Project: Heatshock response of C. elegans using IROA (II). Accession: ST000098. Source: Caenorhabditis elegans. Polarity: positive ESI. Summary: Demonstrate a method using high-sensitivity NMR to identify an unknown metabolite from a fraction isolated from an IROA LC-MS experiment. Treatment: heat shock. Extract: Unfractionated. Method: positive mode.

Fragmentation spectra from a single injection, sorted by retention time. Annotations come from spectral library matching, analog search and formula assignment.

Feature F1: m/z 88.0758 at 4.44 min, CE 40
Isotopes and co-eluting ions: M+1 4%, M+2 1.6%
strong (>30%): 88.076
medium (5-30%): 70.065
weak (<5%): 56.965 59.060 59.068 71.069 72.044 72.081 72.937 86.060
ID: C4H10NO+; most likely C4H9NO as [M+H]+. No structure assigned. (p = 0.97).
Fragment ions: 88.076 precursor | 72.044 C3H6NO+ | 70.065 C4H8N+
Chance of each structure for C4H9NO [M+H]+: Morpholine, C1COCCN1: 22% | 2-(1-Aziridinyl)ethanol, OCCN1CC1: 10% | Dimethylacetamide, CC(=O)N(C)C: 10% | 1-hydroxypyrrolidine, ON1CCCC1: 4% | none of these: 54%

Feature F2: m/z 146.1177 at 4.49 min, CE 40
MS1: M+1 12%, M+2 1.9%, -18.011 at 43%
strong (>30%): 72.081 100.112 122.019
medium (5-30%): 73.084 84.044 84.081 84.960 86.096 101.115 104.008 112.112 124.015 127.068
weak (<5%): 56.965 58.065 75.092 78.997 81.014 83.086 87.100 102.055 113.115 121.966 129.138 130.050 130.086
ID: Ion formula C7H16NO2+; adduct and structure open. (p = 1.00).
Fragment ions: 100.112 C6H14N+ | 86.096 C5H12N+ | 84.081 C5H10N+ | 84.044 C4H6NO+ | 72.081 C4H10N+

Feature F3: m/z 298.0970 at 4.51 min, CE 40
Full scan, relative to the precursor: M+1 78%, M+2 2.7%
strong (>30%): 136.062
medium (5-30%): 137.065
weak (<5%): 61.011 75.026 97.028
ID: Level 2: 5'-methylthioadenosine | C11H15N5O3S | [M+H]+ | CSCC1OC(n2cnc3c(N)ncnc32)C(O)C1O. Belongs to Nucleosides, nucleotides, and analogues > 5-deoxyribonucleosides.
Fragment ions: 136.062 C5H6N5+ protonated adenine | 97.028 C5H5O2+ | 75.026 C3H7S+ | 61.011 C2H5S+

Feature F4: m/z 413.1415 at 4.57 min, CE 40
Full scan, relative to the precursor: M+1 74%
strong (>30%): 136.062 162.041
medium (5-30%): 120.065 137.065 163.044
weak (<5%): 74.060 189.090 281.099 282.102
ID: [M+H]+ of N6-Threonylcarbamoyladenosine (C15H20N6O8); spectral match. CC(O)C(NC(=O)Nc1ncnc2c1ncn2C1OC(CO)C(O)C1O)C(=O)O Stereochemistry is not determined. (Purine nucleosides).
Fragment ions: 162.041 C6H4N5O+ | 136.062 C5H6N5+ protonated adenine | 120.065 C4H10NO3+ (piece *NC(C(=O)O)C(C)O) | 74.060 C3H8NO+

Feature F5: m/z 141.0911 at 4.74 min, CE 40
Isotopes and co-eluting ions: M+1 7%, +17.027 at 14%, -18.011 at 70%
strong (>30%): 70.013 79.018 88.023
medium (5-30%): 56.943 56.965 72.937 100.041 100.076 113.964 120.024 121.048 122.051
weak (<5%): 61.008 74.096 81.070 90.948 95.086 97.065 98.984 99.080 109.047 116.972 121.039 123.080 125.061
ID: C8H13O2+; most likely C8H12O2 as [M+H]+. No structure assigned. (p = 0.90).
Fragment ions: 97.065 C6H9O+ | 95.086 C7H11+ | 79.018 C5H3O+
Chance of each structure for C8H12O2 [M+H]+: 2E,5-Hexadienyl acetate, C=CCC=CCOC(C)=O: 13% | none of these: 87%

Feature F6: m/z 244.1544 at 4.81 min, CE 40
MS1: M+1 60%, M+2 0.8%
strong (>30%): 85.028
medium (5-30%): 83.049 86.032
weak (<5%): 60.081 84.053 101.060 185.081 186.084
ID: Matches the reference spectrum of CAR 5:1: C12H22NO4, ion [M]+. Double-bond position and branching are not determined. Class: acylcarnitine.
Fragment ions: 185.081 C9H13O4+ | 101.060 C5H9O2+ | 85.028 C4H5O2+ | 83.049 C5H7O+ | 60.081 C3H10N+

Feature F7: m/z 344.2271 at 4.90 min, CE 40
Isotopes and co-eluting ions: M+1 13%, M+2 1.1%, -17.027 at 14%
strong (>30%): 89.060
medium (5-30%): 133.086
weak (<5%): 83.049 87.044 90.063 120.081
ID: C14H30O8, seen as [M+NH4]+; assigned to heptaethylene glycol, OCCOCCOCCOCCOCCOCCOCCO. Likely class: Organooxygen compounds. (p = 0.92).
Fragment ions: 133.086 C6H13O3+ (piece *CCOCCOCCO) | 89.060 C4H9O2+ (piece *CCOCCO)
Chance of each structure for C14H30O8 [M+NH4]+: heptaethylene glycol, OCCOCCOCCOCCOCCOCCOCCO: 92% | none of these: 8%

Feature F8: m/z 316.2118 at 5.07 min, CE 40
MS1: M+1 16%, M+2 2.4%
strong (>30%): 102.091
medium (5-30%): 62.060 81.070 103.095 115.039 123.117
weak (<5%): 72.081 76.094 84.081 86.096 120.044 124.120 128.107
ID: C16H30NO5+; most likely C16H29NO5 as [M+H]+. No structure assigned. Likely class: Fatty Acyls. (p = 0.90).
Fragment ions: 128.107 C7H14NO+ | 123.117 C9H15+ | 115.039 C5H7O3+ | 102.091 C5H12NO+ | 84.081 C5H10N+ | 81.070 C6H9+ | 62.060 C2H8NO+
Chance of each structure for C16H29NO5 [M+H]+: COC(=O)CCC(=O)OCCN1C(C)(C)CC(O)CC1(C)C: 11% | CC1(C)CC(OC(=O)CCCC(=O)O)CC(C)(C)N1CCO (in silico): 3% | COC(=O)CCC(=O)OC1CC(C)(C)N(CCO)C(C)(C)C1 (in silico): 3% | none of these: 83%

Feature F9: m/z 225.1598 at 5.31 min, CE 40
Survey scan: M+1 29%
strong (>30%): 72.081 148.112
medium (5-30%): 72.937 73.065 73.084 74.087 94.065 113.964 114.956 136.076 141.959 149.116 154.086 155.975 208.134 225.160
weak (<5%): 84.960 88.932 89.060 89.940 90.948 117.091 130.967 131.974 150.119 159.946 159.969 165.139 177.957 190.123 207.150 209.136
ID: Ion formula C12H21N2O2+; adduct and structure open. (p = 0.92).
Fragment ions: 225.160 precursor | 208.134 C12H18NO2+ | 190.123 C12H16NO+ | 154.086 C8H12NO2+ | 148.112 C10H14N+ | 136.076 C8H10NO+ | 94.065 C6H8N+ | 73.065 C4H9O+ | 72.081 C4H10N+

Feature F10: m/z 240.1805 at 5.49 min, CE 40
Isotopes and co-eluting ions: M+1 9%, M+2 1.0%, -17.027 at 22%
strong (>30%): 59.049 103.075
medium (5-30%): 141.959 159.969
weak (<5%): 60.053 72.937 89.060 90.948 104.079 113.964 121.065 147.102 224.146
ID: C10H22O5, seen as [M+NH4]+; assigned to Tetraglyme, COCCOCCOCCOCCOC. Likely class: Organooxygen compounds. (p = 0.95).
Fragment ions: 103.075 C5H11O2+ (piece *CCOCCOC) | 59.049 C3H7O+
Chance of each structure for C10H22O5 [M+NH4]+: Tetraglyme, COCCOCCOCCOCCOC: 95% | none of these: 5%

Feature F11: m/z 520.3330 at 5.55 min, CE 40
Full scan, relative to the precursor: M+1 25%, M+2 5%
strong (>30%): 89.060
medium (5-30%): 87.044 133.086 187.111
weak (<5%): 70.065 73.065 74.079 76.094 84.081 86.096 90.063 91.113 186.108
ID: C22H46O12, [M+NH4]+: undecaethylene glycol or an isomer (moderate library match). OCCOCCOCCOCCOCCOCCOCCOCCOCCOCCOCCO. Compound class: Organooxygen compounds.
Fragment ions: 133.086 C6H13O3+ | 89.060 C4H9O2+ | 87.044 C4H7O2+ | 73.065 C4H9O+

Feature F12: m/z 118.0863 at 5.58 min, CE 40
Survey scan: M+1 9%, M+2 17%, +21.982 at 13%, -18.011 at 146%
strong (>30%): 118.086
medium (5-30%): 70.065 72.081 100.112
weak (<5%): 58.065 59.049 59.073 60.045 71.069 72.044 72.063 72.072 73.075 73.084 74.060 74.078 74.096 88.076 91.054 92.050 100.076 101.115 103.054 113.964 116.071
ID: Ion formula C5H12NO2+; adduct and structure open. Likely class: Carboxylic acids and derivatives. (p = 1.00).
Fragment ions: 118.086 precursor | 100.076 C5H10NO+ | 88.076 C4H10NO+ | 74.096 C4H12N+ | 74.060 C3H8NO+ | 72.081 C4H10N+ | 72.044 C3H6NO+ | 70.065 C4H8N+ | 60.045 C2H6NO+ | 59.049 C3H7O+ | 58.065 C3H8N+
